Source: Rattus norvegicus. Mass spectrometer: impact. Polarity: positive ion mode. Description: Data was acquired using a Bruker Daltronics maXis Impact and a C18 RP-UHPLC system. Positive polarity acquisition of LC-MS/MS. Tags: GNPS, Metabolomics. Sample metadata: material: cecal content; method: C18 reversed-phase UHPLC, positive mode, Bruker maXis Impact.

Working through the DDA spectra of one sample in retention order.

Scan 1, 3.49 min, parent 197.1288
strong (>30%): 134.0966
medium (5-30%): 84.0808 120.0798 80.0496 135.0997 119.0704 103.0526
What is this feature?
Ion formula C10H17N2O2+; adduct and structure open. Likely class: Carboxylic acids and derivatives. May be an in-source fragment. (p = 0.99)

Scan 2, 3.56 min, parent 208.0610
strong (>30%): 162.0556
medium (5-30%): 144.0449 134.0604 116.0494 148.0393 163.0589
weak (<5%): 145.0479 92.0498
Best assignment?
Ion C10H10NO4+, likely [M+H]+ of C10H9NO4; structure open. (p = 1.00).
Possible structures for C10H9NO4 [M+H]+ (probability): 2-(7-hydroxy-2-oxo-1,3-dihydroindol-3-yl)acetic acid, O=C(O)CC1C(=O)Nc2c(O)cccc21, p=14%; 2-(6-hydroxy-2-oxo-1,3-dihydroindol-3-yl)acetic acid, O=C(O)CC1C(=O)Nc2cc(O)ccc21, p=5%; 2-(5-hydroxy-2-oxo-1,3-dihydroindol-3-yl)acetic acid, O=C(O)CC1C(=O)Nc2ccc(O)cc21 (in silico), p=3%; none of these, p=78%

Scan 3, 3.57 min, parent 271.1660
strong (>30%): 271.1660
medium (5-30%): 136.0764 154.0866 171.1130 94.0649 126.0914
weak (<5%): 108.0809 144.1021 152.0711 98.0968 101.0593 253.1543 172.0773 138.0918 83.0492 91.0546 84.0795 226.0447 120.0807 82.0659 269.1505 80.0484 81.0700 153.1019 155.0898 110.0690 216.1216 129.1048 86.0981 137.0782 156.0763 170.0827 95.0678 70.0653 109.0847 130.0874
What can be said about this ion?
Ion C13H23N2O4+, likely [M+H]+ of C13H22N2O4; structure open. (p = 0.77).
Possible structures for C13H22N2O4 [M+H]+ (probability): O=C(O)CCCCN=CCC=NCCCCC(=O)O (in silico), p=10%; none of these, p=90%

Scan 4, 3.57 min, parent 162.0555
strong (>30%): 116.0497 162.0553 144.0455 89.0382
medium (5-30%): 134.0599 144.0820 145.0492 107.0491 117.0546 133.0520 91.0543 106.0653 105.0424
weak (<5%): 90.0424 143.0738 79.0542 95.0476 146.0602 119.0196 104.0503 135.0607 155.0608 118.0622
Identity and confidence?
Ion C9H8NO2+, likely [M+H]+ of C9H7NO2; structure open. (p = 0.99).
Possible structures for C9H7NO2 [M+H]+ (probability): 2,8-Quinolinediol, O=c1ccc2cccc(O)c2[nH]1, p=7%; quinoline-2,6-diol, Oc1ccc2nc(O)ccc2c1, p=4%; Quinoline-4,8-diol, Oc1ccnc2c(O)cccc12, p=4%; none of these, p=85%

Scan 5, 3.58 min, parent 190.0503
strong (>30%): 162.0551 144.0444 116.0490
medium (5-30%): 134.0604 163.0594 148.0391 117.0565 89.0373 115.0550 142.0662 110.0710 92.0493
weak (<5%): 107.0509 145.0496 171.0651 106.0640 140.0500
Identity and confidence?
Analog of 4-methylquinoline-2-carboxylic acid (Cc1cc(C(=O)O)nc2ccccc12); mass difference +1.9793, +O -CH2. Likely C10H7NO3, observed as [M+H]+. The scaffold is a hypothesis.
